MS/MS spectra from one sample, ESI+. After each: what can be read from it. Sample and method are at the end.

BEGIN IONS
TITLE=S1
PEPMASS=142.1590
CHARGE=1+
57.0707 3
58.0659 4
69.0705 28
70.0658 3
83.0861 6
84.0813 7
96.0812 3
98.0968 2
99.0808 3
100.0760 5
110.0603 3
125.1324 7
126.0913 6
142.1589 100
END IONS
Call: The ion is C9H20N+. Confidence 1.00. It comes off at 1.7 min.
Peak assignments: m/z 142.1589 precursor | m/z 125.1324 C9H17+ loss of NH3 | m/z 98.0968 C6H12N+ loss of C3H8 | m/z 84.0813 C5H10N+ loss of C4H10 | m/z 83.0861 C6H11+ loss of C3H9N | m/z 70.0658 C4H8N+ loss of C5H12 | m/z 69.0705 C5H9+ loss of C4H11N | m/z 58.0659 C3H8N+ loss of C6H12 | m/z 57.0707 C4H9+ loss of C5H11N

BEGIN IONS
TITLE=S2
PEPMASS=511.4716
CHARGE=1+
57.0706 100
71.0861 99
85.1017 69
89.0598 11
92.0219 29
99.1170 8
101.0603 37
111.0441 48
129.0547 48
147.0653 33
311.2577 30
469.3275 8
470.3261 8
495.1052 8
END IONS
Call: The ion is C32H63O4+. Confidence 0.99. It comes off at 0.3 min.
Peak assignments: m/z 147.0653 C6H11O4+ | m/z 129.0547 C6H9O3+ | m/z 111.0441 C6H7O2+ | m/z 101.0603 C5H9O2+ | m/z 99.1170 C7H15+ | m/z 85.1017 C6H13+ | m/z 71.0861 C5H11+ | m/z 57.0706 C4H9+

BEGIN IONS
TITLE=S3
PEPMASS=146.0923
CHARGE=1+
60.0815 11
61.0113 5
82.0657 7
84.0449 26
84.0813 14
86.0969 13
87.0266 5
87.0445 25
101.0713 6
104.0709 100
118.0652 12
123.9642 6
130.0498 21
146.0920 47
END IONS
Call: The ion is C5H12N3O2+. Class: Carboxylic acids and derivatives. Confidence 1.00. It comes off at 1.7 min.
Peak assignments: m/z 146.0920 precursor | m/z 104.0709 C4H10NO2+ loss of CH2N2 | m/z 101.0713 C4H9N2O+ loss of CH3NO | m/z 87.0445 C4H7O2+ loss of CH5N3 | m/z 84.0449 C4H6NO+ loss of CH6N2O | m/z 60.0815 C3H10N+ loss of C2H2N2O2

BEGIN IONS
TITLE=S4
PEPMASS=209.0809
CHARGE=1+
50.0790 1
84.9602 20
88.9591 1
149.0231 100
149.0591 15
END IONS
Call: Ion C11H13O4+, likely [M+H]+ of C11H12O4; structure open. Confidence 0.99. It comes off at 1.1 min.
Chance of each structure for C11H12O4 [M+H]+: 2-propoxycarbonylbenzoic acid, CCCOC(=O)c1ccccc1C(=O)O 11% | none of these 89%
Peak assignments: m/z 149.0591 C9H9O2+ loss of C2H4O2 | m/z 149.0231 C8H5O3+ loss of C3H8O

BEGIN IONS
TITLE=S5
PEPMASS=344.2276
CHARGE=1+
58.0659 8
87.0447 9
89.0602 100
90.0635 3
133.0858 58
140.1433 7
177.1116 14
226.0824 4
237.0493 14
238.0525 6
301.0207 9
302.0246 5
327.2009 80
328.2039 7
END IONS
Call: Best structure, with high confidence: heptaethylene glycol, OCCOCCOCCOCCOCCOCCOCCO (C14H30O8, [M+NH4]+). Confidence 0.93. It comes off at 1.7 min.
Chance of each structure for C14H30O8 [M+NH4]+: heptaethylene glycol, OCCOCCOCCOCCOCCOCCOCCO 93% | none of these 7%
Peak assignments: m/z 177.1116 C8H17O4+ from *CCOCCOCCOCCO | m/z 133.0858 C6H13O3+ from *CCOCCOCCO | m/z 89.0602 C4H9O2+ from *CCOCCO | m/z 87.0447 C4H7O2+

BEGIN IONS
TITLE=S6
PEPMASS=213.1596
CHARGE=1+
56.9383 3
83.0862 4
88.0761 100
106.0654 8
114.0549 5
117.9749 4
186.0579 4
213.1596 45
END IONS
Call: Ion C11H21N2O2+, likely [M+H]+ of C11H20N2O2; structure open. Class: Oxazinanes. Confidence 0.98. It comes off at 1.3 min.
Chance of each structure for C11H20N2O2 [M+H]+: N-cyclohexylmorpholine-4-carboxamide, O=C(NC1CCCCC1)N1CCOCC1 25% | none of these 75%
Peak assignments: m/z 213.1596 precursor | m/z 114.0549 C5H8NO2+ loss of C6H13N | m/z 106.0654 C7H8N+ loss of C4H13NO2 | m/z 88.0761 C4H10NO+ loss of C7H11NO | m/z 83.0862 C6H11+ loss of C5H10N2O2

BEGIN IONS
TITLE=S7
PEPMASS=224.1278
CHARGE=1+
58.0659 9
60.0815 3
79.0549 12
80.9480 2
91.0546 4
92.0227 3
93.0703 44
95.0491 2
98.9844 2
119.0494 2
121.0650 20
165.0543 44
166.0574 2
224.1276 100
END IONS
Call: The ion is C12H18NO3+. Confidence 1.00. It comes off at 1.3 min.
Chance of each structure for C12H18NO3 [M]+: tyrosine betaine, C[N+](C)(C)C(Cc1ccc(O)cc1)C(=O)O 10% | C[N+](C)(C)CC(OC(=O)O)c1ccccc1 (in silico) 5% | none of these 85%
Peak assignments: m/z 224.1276 precursor | m/z 165.0543 C9H9O3+ loss of C3H9N | m/z 121.0650 C8H9O+ loss of C4H9NO2 | m/z 119.0494 C8H7O+ loss of C4H11NO2 | m/z 93.0703 C7H9+ loss of C5H9NO3 | m/z 91.0546 C7H7+ loss of C5H11NO3 | m/z 79.0549 C6H7+ loss of C6H11NO3 | m/z 60.0815 C3H10N+ loss of C9H8O3 | m/z 58.0659 C3H8N+ loss of C9H10O3

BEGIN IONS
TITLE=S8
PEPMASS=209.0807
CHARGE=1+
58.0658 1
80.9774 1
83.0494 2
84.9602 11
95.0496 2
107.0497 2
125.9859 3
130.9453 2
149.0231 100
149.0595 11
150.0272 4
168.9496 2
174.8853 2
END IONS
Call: Ion C11H13O4+, likely [M+H]+ of C11H12O4; structure open. Confidence 0.98. It comes off at 0.4 min.
Chance of each structure for C11H12O4 [M+H]+: 2-propoxycarbonylbenzoic acid, CCCOC(=O)c1ccccc1C(=O)O 11% | none of these 89%
Peak assignments: m/z 149.0595 C9H9O2+ loss of C2H4O2 | m/z 149.0231 C8H5O3+ loss of C3H8O

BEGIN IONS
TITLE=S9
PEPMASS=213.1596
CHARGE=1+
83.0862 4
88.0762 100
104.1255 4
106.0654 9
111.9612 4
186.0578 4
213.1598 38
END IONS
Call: Ion C11H21N2O2+, likely [M+H]+ of C11H20N2O2; structure open. Class: Oxazinanes. Confidence 0.98. It comes off at 0.8 min.
Chance of each structure for C11H20N2O2 [M+H]+: N-cyclohexylmorpholine-4-carboxamide, O=C(NC1CCCCC1)N1CCOCC1 25% | none of these 75%
Peak assignments: m/z 213.1598 precursor | m/z 106.0654 C7H8N+ loss of C4H13NO2 | m/z 88.0762 C4H10NO+ loss of C7H11NO

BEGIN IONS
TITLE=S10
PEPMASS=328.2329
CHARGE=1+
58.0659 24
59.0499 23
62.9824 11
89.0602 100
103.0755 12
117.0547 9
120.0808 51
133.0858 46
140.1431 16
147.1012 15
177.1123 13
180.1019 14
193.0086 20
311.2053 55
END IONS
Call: The ion is C14H34NO7+. Confidence 0.92. It comes off at 1.8 min.
Peak assignments: m/z 180.1019 C10H14NO2+ loss of C4H20O5 | m/z 177.1123 C8H17O4+ loss of C6H17NO3 | m/z 147.1012 C7H15O3+ loss of C7H19NO4 | m/z 133.0858 C6H13O3+ loss of C8H21NO4 | m/z 117.0547 C5H9O3+ | m/z 103.0755 C5H11O2+ | m/z 89.0602 C4H9O2+ | m/z 59.0499 C3H7O+

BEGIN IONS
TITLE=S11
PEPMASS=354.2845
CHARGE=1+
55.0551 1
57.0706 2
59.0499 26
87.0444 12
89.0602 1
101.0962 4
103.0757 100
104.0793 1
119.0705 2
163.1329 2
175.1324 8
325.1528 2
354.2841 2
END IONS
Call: Ion C17H40NO6+, likely [M+NH4]+ of C17H36O6; structure open. Class: Organooxygen compounds. Confidence 0.95. It comes off at 1.0 min.
Chance of each structure for C17H36O6 [M+NH4]+: CCCCOCCOCCOCOCCOCCOCCCC 42% | none of these 58%
Peak assignments: m/z 354.2841 precursor | m/z 175.1324 C9H19O3+ loss of C8H21NO3 | m/z 103.0757 C5H11O2+ | m/z 87.0444 C4H7O2+ | m/z 59.0499 C3H7O+

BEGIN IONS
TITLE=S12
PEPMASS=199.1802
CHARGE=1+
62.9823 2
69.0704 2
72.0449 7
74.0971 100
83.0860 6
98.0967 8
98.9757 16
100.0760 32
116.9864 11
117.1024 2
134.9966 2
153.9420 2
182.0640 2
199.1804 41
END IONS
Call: Ion C11H23N2O+, likely [M+H]+ of C11H22N2O; structure open. Confidence 0.97. It comes off at 0.7 min.
Chance of each structure for C11H22N2O [M+H]+: 3-cyclohexyl-1,1-diethylurea, CCN(CC)C(=O)NC1CCCCC1 14% | none of these 86%
Peak assignments: m/z 199.1804 precursor | m/z 100.0760 C5H10NO+ loss of C6H13N | m/z 98.0967 C6H12N+ loss of C5H11NO | m/z 83.0860 C6H11+ loss of C5H12N2O | m/z 74.0971 C4H12N+ loss of C7H11NO | m/z 72.0449 C3H6NO+ loss of C8H17N

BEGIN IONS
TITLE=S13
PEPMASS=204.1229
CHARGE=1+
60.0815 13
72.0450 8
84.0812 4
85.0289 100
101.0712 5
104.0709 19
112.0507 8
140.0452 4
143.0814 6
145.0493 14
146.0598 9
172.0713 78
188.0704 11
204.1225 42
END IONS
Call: The ion is C9H18NO4+. May be an in-source fragment. Confidence 1.00. It comes off at 1.8 min.
Peak assignments: m/z 204.1225 precursor | m/z 145.0493 C6H9O4+ loss of C3H9N | m/z 104.0709 C4H10NO2+ loss of C5H8O2 | m/z 85.0289 C4H5O2+ loss of C5H13NO2 | m/z 84.0812 C5H10N+ loss of C4H8O4 | m/z 72.0450 C3H6NO+ loss of C6H12O3 | m/z 60.0815 C3H10N+ loss of C6H8O4

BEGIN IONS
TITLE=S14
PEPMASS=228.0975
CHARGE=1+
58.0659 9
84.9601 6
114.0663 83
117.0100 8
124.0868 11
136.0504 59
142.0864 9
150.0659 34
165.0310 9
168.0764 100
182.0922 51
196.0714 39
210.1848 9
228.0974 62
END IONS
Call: Ion C9H14N3O4+, likely [M+H]+ of C9H13N3O4; structure open. Class: Carboxylic acids and derivatives. Confidence 0.97. It comes off at 1.6 min.
Chance of each structure for C9H13N3O4 [M+H]+: COC(=O)NC(Cc1cnc[nH]1)C(=O)OC (in silico) 15% | COCC(=O)NC(Cc1cnc[nH]1)C(=O)O 6% | none of these 79%
Peak assignments: m/z 228.0974 precursor | m/z 196.0714 C8H10N3O3+ loss of CH4O | m/z 182.0922 C8H12N3O2+ loss of CH2O2 | m/z 168.0764 C7H10N3O2+ loss of C2H4O2 | m/z 150.0659 C7H8N3O+ loss of C2H6O3 | m/z 142.0864 C7H12NO2+ loss of C2H2N2O2 | m/z 136.0504 C6H6N3O+ loss of C3H8O3 | m/z 124.0868 C6H10N3+ loss of C3H4O4 | m/z 114.0663 C4H8N3O+ loss of C5H6O3 | m/z 58.0659 C3H8N+ loss of C6H6N2O4

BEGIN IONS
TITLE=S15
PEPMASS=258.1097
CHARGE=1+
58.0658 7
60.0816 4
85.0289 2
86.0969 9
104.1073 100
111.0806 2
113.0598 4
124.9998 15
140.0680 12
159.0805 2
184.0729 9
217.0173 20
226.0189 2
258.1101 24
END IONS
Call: The ion is C8H21NO6P+. Class: Glycerophospholipids. Confidence 1.00. It comes off at 1.7 min.
Peak assignments: m/z 258.1101 precursor | m/z 184.0729 C5H15NO4P+ loss of C3H6O2 | m/z 124.9998 C2H6O4P+ loss of C6H15NO2 | m/z 104.1073 C5H14NO+ loss of C3H7O5P | m/z 86.0969 C5H12N+ loss of C3H9O6P | m/z 58.0658 C3H8N+

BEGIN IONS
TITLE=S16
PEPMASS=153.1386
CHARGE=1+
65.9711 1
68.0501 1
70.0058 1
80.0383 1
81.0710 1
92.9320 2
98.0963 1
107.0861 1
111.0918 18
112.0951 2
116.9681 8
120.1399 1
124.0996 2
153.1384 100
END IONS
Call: The ion is C9H17N2+. Confidence 0.99. It comes off at 1.5 min.
Peak assignments: m/z 153.1384 precursor | m/z 111.0918 C6H11N2+ loss of C3H6 | m/z 107.0861 C8H11+ loss of CH6N2 | m/z 98.0963 C6H12N+ loss of C3H5N | m/z 81.0710 C6H9+ loss of C3H8N2 | m/z 68.0501 C4H6N+ loss of C5H11N

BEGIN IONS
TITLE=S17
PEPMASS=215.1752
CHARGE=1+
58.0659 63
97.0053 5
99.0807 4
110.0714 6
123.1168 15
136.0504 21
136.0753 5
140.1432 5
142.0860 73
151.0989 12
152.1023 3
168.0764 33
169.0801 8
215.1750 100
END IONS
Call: Ion C11H23N2O2+, likely [M+H]+ of C11H22N2O2; structure open. Confidence 0.96. It comes off at 1.6 min.
Chance of each structure for C11H22N2O2 [M+H]+: methyl N-(2,2,6,6-tetramethylpiperidin-4-yl)carbamate, COC(=O)NC1CC(C)(C)NC(C)(C)C1 21% | 2-hydroxy-N-(2,2,6,6-tetramethylpiperidin-4-yl)acetamide, CC1(C)CC(NC(=O)CO)CC(C)(C)N1 10% | 2-[(2,2,6,6-tetramethylpiperidin-4-yl)amino]acetic acid, CC1(C)CC(NCC(=O)O)CC(C)(C)N1 4% | none of these 65%
Peak assignments: m/z 215.1750 precursor | m/z 151.0989 C9H13NO+• | m/z 142.0860 C7H12NO2+ loss of C4H11N | m/z 140.1432 C9H18N+ loss of C2H5NO2 | m/z 123.1168 C9H15+ loss of C2H8N2O2 | m/z 99.0807 C6H11O+ loss of C5H12N2O | m/z 58.0659 C3H8N+ loss of C8H15NO2

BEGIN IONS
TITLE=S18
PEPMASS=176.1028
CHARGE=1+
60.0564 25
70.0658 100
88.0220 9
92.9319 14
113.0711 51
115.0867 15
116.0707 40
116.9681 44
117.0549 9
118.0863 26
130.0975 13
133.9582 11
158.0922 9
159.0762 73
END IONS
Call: Ion C6H14N3O3+, likely [M+H]+ of C6H13N3O3; structure open. Confidence 0.98. It comes off at 1.6 min.
Chance of each structure for C6H13N3O3 [M+H]+: Citrulline, NC(=O)NCCCC(N)C(=O)O 23% | none of these 77%
Peak assignments: m/z 159.0762 C6H11N2O3+ loss of NH3 | m/z 158.0922 C6H12N3O2+ loss of H2O | m/z 130.0975 C5H12N3O+ loss of CH2O2 | m/z 118.0863 C5H12NO2+ loss of CH2N2O | m/z 117.0549 C5H9O3+ loss of CH5N3 | m/z 116.0707 C5H10NO2+ loss of CH4N2O | m/z 115.0867 C5H11N2O+ loss of CH3NO2 | m/z 113.0711 C5H9N2O+ loss of CH5NO2 | m/z 70.0658 C4H8N+ loss of C2H6N2O3

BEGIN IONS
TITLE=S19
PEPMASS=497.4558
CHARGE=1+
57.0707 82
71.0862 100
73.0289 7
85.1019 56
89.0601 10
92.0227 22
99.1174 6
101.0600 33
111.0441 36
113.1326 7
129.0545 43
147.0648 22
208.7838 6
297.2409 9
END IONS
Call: The ion is C31H61O4+. Class: Fatty Acyls. Confidence 0.99. It comes off at 0.6 min.
Peak assignments: m/z 147.0648 C6H11O4+ | m/z 129.0545 C6H9O3+ | m/z 113.1326 C8H17+ | m/z 111.0441 C6H7O2+ | m/z 101.0600 C5H9O2+ | m/z 99.1174 C7H15+ | m/z 85.1019 C6H13+ | m/z 73.0289 C3H5O2+ | m/z 71.0862 C5H11+ | m/z 57.0707 C4H9+

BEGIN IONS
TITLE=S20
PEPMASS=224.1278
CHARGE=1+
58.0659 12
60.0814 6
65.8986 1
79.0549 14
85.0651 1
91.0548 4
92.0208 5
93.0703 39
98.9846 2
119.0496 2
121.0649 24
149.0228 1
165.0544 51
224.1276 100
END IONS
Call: The ion is C12H18NO3+. Confidence 1.00. It comes off at 0.2 min.
Chance of each structure for C12H18NO3 [M]+: tyrosine betaine, C[N+](C)(C)C(Cc1ccc(O)cc1)C(=O)O 10% | C[N+](C)(C)CC(OC(=O)O)c1ccccc1 (in silico) 5% | none of these 85%
Peak assignments: m/z 224.1276 precursor | m/z 165.0544 C9H9O3+ loss of C3H9N | m/z 121.0649 C8H9O+ loss of C4H9NO2 | m/z 93.0703 C7H9+ loss of C5H9NO3 | m/z 91.0548 C7H7+ loss of C5H11NO3 | m/z 79.0549 C6H7+ loss of C6H11NO3 | m/z 60.0814 C3H10N+ loss of C9H8O3 | m/z 58.0659 C3H8N+ loss of C9H10O3

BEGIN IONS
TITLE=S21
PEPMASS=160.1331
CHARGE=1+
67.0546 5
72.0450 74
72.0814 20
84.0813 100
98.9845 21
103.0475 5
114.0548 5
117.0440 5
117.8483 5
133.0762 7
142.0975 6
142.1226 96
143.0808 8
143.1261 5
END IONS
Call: The ion is C8H18NO2+. Confidence 1.00. It comes off at 0.9 min.
Peak assignments: m/z 142.1226 C8H16NO+ loss of H2O | m/z 84.0813 C5H10N+ loss of C3H8O2 | m/z 72.0814 C4H10N+ loss of C4H8O2 | m/z 72.0450 C3H6NO+ loss of C5H12O | m/z 67.0546 C5H7+ loss of C3H11NO2

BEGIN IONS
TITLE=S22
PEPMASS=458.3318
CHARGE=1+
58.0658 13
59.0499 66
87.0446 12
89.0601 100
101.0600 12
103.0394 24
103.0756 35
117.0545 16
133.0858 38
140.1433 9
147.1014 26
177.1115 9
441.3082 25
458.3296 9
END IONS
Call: Ion C21H48NO9+, likely [M+NH4]+ of C21H44O9; structure open. Class: Organooxygen compounds. Confidence 0.93. It comes off at 1.7 min.
Chance of each structure for C21H44O9 [M+NH4]+: CCCCOCCOCCOCCOCCOCCOCCOCCOCCOC 17% | none of these 83%
Peak assignments: m/z 458.3296 precursor | m/z 441.3082 C21H45O9+ loss of NH3 | m/z 147.1014 C7H15O3+ | m/z 133.0858 C6H13O3+ | m/z 117.0545 C5H9O3+ | m/z 103.0756 C5H11O2+ | m/z 103.0394 C4H7O3+ | m/z 101.0600 C5H9O2+ | m/z 89.0601 C4H9O2+ | m/z 87.0446 C4H7O2+ | m/z 59.0499 C3H7O+

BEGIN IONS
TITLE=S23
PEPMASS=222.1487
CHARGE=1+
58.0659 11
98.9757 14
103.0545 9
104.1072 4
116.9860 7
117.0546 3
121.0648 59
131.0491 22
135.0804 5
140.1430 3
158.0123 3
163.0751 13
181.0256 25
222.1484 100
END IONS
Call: The ion is C13H20NO2+. Confidence 0.98. It comes off at 1.7 min.
Peak assignments: m/z 222.1484 precursor | m/z 163.0751 C10H11O2+ loss of C3H9N | m/z 140.1430 C9H18N+ loss of C4H2O2 | m/z 135.0804 C9H11O+ loss of C4H9NO | m/z 121.0648 C8H9O+ loss of C5H11NO | m/z 104.1072 C5H14NO+ loss of C8H6O | m/z 103.0545 C8H7+ loss of C5H13NO2 | m/z 58.0659 C3H8N+ loss of C10H12O2

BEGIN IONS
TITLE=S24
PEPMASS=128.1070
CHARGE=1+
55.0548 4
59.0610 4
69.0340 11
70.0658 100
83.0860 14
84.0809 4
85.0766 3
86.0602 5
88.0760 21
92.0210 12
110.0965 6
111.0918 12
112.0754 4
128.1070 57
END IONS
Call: The ion is C7H14NO+. Confidence 0.99. It comes off at 0.7 min.
Peak assignments: m/z 128.1070 precursor | m/z 112.0754 C6H10NO+ loss of CH4 | m/z 110.0965 C7H12N+ loss of H2O | m/z 88.0760 C4H10NO+ loss of C3H4 | m/z 86.0602 C4H8NO+ loss of C3H6 | m/z 83.0860 C6H11+ loss of CH3NO | m/z 70.0658 C4H8N+ loss of C3H6O | m/z 69.0340 C4H5O+ loss of C3H9N

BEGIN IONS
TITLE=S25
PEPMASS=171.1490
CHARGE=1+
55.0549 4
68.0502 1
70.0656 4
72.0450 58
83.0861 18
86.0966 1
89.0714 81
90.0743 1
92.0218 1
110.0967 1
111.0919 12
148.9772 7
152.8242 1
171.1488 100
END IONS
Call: Ion C9H19N2O+, likely [M+H]+ of C9H18N2O; structure open. Confidence 0.92. It comes off at 1.1 min.
Chance of each structure for C9H18N2O [M+H]+: 3-Cyclohexyl-1,1-dimethylurea, CN(C)C(=O)NC1CCCCC1 28% | none of these 72%
Peak assignments: m/z 171.1488 precursor | m/z 111.0919 C6H11N2+ loss of C3H8O | m/z 89.0714 C3H9N2O+ loss of C6H10 | m/z 83.0861 C6H11+ loss of C3H8N2O | m/z 72.0450 C3H6NO+ loss of C6H13N | m/z 70.0656 C4H8N+ loss of C5H11NO | m/z 55.0549 C4H7+ loss of C5H12N2O

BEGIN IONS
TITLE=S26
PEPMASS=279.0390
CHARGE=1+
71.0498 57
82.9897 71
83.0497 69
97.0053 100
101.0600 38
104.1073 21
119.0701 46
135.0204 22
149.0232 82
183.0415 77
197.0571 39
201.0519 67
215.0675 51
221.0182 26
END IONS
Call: The ion is C8H17KO6P+. Another ion of the same compound would help confirm this. Confidence 0.95. It comes off at 1.6 min.
Peak assignments: m/z 215.0675 C6H16O6P+ loss of C2HK | m/z 119.0701 C5H11O3+ loss of C3H6KO3P | m/z 101.0600 C5H9O2+ loss of C3H8KO4P | m/z 83.0497 C5H7O+ loss of C3H10KO5P | m/z 71.0498 C4H7O+

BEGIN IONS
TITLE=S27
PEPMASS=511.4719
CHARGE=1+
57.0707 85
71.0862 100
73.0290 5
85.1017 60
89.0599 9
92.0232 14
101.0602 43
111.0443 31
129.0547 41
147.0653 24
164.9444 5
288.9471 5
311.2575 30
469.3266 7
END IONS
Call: The ion is C32H63O4+. Class: Fatty Acyls. Confidence 0.98. It comes off at 1.2 min.
Peak assignments: m/z 147.0653 C6H11O4+ | m/z 129.0547 C6H9O3+ | m/z 111.0443 C6H7O2+ | m/z 101.0602 C5H9O2+ | m/z 85.1017 C6H13+ | m/z 73.0290 C3H5O2+ | m/z 71.0862 C5H11+ | m/z 57.0707 C4H9+

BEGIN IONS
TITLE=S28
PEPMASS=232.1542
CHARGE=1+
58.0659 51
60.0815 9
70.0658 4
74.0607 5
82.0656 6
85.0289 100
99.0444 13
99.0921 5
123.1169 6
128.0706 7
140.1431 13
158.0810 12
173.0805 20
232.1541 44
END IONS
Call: [M+H]+ of CAR 4:0, C11H21NO4 (rule-based lipid annotation). It comes off at 1.7 min.
Peak assignments: m/z 232.1541 precursor | m/z 173.0805 C8H13O4+ loss of C3H9N | m/z 158.0810 C7H12NO3+ loss of C4H10O | m/z 140.1431 C9H18N+ loss of C2H4O4 | m/z 128.0706 C6H10NO2+ loss of C5H12O2 | m/z 123.1169 C9H15+ loss of C2H7NO4 | m/z 99.0444 C5H7O2+ loss of C6H15NO2 | m/z 85.0289 C4H5O2+ loss of C7H17NO2 | m/z 82.0656 C5H8N+ loss of C6H14O4 | m/z 74.0607 C3H8NO+ loss of C8H14O3 | m/z 60.0815 C3H10N+ loss of C8H12O4 | m/z 58.0659 C3H8N+ loss of C8H14O4

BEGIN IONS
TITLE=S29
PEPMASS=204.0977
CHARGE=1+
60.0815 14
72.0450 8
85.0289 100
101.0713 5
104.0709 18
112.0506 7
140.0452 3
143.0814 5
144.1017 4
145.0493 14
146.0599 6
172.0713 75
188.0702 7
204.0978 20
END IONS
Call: The ion is C7H14N3O4+. Class: Carboxylic acids and derivatives. Confidence 0.94. It comes off at 1.7 min.
Peak assignments: m/z 204.0978 precursor | m/z 172.0713 C6H10N3O3+ loss of CH4O | m/z 145.0493 C6H9O4+ loss of CH5N3 | m/z 143.0814 C6H11N2O2+ loss of CH3NO2 | m/z 112.0506 C4H6N3O+ loss of C3H8O3 | m/z 104.0709 C4H10NO2+ loss of C3H4N2O2 | m/z 101.0713 C4H9N2O+ loss of C3H5NO3 | m/z 85.0289 C4H5O2+ loss of C3H9N3O2 | m/z 72.0450 C3H6NO+ loss of C4H8N2O3 | m/z 60.0815 C3H10N+ loss of C4H4N2O4

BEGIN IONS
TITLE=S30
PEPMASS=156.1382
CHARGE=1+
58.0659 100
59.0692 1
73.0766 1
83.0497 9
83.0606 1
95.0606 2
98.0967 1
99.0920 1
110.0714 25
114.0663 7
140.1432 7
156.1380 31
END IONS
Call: The ion is C9H18NO+. Class: Piperidines. May be an in-source fragment. Confidence 1.00. It comes off at 1.7 min.
Peak assignments: m/z 156.1380 precursor | m/z 83.0497 C5H7O+ loss of C4H11N | m/z 58.0659 C3H8N+ loss of C6H10O

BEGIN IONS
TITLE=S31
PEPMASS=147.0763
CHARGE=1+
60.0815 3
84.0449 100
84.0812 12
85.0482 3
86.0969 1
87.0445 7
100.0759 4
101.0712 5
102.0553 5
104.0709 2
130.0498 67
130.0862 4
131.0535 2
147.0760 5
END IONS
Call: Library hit: Glutamine; C5H10N2O3; [M+H]+; NC(=O)CCC(N)C(=O)O. It comes off at 1.6 min.
Peak assignments: m/z 147.0760 precursor | m/z 130.0498 C5H8NO3+ loss of NH3 | m/z 102.0553 C4H8NO2+ loss of CH3NO | m/z 101.0712 C4H9N2O+ loss of CH2O2 | m/z 84.0449 C4H6NO+ loss of CH5NO2

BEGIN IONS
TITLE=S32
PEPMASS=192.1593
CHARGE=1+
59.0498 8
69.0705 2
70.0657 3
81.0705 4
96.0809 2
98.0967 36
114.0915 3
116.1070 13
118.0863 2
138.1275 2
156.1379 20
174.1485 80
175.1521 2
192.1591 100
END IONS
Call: C9H21NO3, seen as [M+H]+. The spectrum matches Triisopropanolamine, CC(O)CN(CC(C)O)CC(C)O (MSI level 2). Isomers are not excluded. It comes off at 1.6 min.
Peak assignments: m/z 192.1591 precursor | m/z 174.1485 C9H20NO2+ loss of H2O | m/z 156.1379 C9H18NO+ loss of 2 H2O | m/z 138.1275 C9H16N+ loss of 3 H2O | m/z 116.1070 C6H14NO+ loss of C3H8O2 | m/z 114.0915 C6H12NO+ loss of C3H10O2 | m/z 98.0967 C6H12N+ loss of C3H10O3 | m/z 96.0809 C6H10N+ loss of C3H12O3 | m/z 81.0705 C6H9+ loss of C3H13NO3 | m/z 59.0498 C3H7O+ loss of C6H15NO2

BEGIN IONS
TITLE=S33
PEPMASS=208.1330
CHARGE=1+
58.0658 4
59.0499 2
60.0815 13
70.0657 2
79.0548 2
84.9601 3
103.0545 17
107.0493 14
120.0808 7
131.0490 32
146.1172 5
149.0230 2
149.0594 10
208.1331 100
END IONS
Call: The ion is C12H18NO2+. Confidence 1.00. It comes off at 1.8 min.
Peak assignments: m/z 208.1331 precursor | m/z 149.0594 C9H9O2+ loss of C3H9N | m/z 131.0490 C9H7O+ loss of C3H11NO | m/z 120.0808 C8H10N+ loss of C4H8O2 | m/z 107.0493 C7H7O+ loss of C5H11NO | m/z 103.0545 C8H7+ loss of C4H11NO2 | m/z 79.0548 C6H7+ loss of C6H11NO2 | m/z 70.0657 C4H8N+ loss of C8H10O2 | m/z 60.0815 C3H10N+ loss of C9H8O2 | m/z 59.0499 C3H7O+ loss of C9H11NO | m/z 58.0658 C3H8N+ loss of C9H10O2

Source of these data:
Organism or sample type: Homo sapiens
Acquired on: Q-Exactive MS
Study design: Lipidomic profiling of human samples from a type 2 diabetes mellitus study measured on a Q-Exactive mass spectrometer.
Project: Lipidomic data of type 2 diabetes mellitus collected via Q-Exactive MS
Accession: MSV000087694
